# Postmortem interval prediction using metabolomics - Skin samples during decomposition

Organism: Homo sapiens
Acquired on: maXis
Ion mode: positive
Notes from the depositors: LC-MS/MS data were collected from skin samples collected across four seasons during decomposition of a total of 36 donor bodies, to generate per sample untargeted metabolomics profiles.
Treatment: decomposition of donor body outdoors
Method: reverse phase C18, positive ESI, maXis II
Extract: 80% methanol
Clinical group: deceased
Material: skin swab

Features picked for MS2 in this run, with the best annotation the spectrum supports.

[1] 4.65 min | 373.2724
strong (>30%): 355.263 [C24H35O2+ loss of H2O] 373.275 [precursor]
medium (5-30%): 319.230 [C20H31O3+ loss of C4H6] 147.062 355.214 356.274 173.130 245.150 241.195 [C18H25+] 205.110 233.154 [C15H21O2+] 239.180 [C18H23+] 353.180 149.052 125.071 337.227 337.253 [C24H33O+ loss of 2 H2O] 211.064 225.159 245.071 159.118 [C12H15+] 187.146 198.130 135.118 [C10H15+] 259.168 [C17H23O2+] 357.210 141.096 181.156 240.123 353.106 315.112 142.088 235.159 160.114 194.059 229.122 [C15H17O2+]
Interpretation: Composition C24H37O3+; not identified further.

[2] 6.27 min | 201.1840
strong (>30%): 201.185 [precursor]
medium (5-30%): 103.077 [C5H11O2+ loss of C7H14] 89.062 117.091 [C6H13O2+ loss of C6H12]
weak (<5%): 109.103 [C8H13+ loss of C4H12O2] 101.061 [C5H9O2+] 97.104 131.097 125.092 103.053 181.159 97.064 [C6H9O+] 183.175 [C12H23O+ loss of H2O] 83.084 [C6H11+] 163.149 135.109 101.045 199.150 158.121 185.046 107.077 165.158 197.014 143.115 100.074 97.088 103.018 95.076 183.143 117.063 145.122 [C8H17O2+ loss of C4H8] 159.137 [C9H19O2+ loss of C3H6] 93.063 98.093 111.071 181.123
Interpretation: Composition C12H25O2+; not identified further.
Ranked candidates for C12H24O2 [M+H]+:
Decyl acetate, CCCCCCCCCCOC(C)=O (0.23)
Dodecanoic acid, CCCCCCCCCCCC(=O)O (0.10)
Methyl undecanoate, CCCCCCCCCCC(=O)OC (0.09)
other (0.58)

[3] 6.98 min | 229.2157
strong (>30%): 229.215 [precursor]
medium (5-30%): 103.077 [C5H11O2+] 89.062
weak (<5%): 101.059 [C5H9O2+] 211.205 [C14H27O+ loss of H2O] 95.088 117.090 [C6H13O2+] 85.104 131.105 [C7H15O2+ loss of C7H14] 191.181 167.140 159.143 97.095 83.089 109.102 [C8H13+] 101.096 [C6H13O+] 111.083 139.101 83.048 [C5H7O+] 145.092 193.205 211.091 140.115 150.132 210.149 97.067 188.062 212.145 121.104 125.092 212.202 107.075 75.043 [C3H7O2+] 135.111 181.159 [C12H21O+ loss of C2H8O] 121.086
Interpretation: Composition C14H29O2+; not identified further.
Ranked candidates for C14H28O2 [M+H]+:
Ethyl dodecanoate, CCCCCCCCCCCC(=O)OCC (0.23)
Methyl tridecanoate, CCCCCCCCCCCCC(=O)OC (0.08)
Dodecyl acetate, CCCCCCCCCCCCOC(C)=O (0.05)
other (0.64)

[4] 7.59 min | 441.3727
strong (>30%): 423.363 [C30H47O+ loss of H2O] 441.373 [precursor] 405.351 [C30H45+ loss of 2 H2O]
medium (5-30%): 219.175 [C15H23O+] 235.167 [C15H23O2+] 424.367 205.195 [C15H25+] 269.223 175.144 406.350 189.162 [C14H21+] 159.115 [C12H15+] 187.149 [C14H19+] 217.202 161.138 219.210 [C16H27+] 439.319 313.247 191.184 249.190 121.104 201.163 [C15H21+] 179.143 [C12H19O+] 231.217 95.057 205.151 109.099 327.273 137.132 [C10H17+] 149.135 189.084 425.367 227.172 107.088 425.328 199.149 [C15H19+]
Interpretation: Likely formula C30H48O2 ([M+H]+, ion C30H49O2+).

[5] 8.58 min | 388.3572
strong (>30%): 388.357 [precursor]
medium (5-30%): 105.071 [C8H9+] 122.099
weak (<5%): 95.088 123.094 122.073 285.278 259.115 284.293 [C18H38NO+] 242.199 310.317 233.124 167.004 304.020 105.018 317.225 349.267 386.391 285.148 371.160 368.304 354.765 383.138 386.303
Interpretation: Composition C26H46NO+; not identified further.
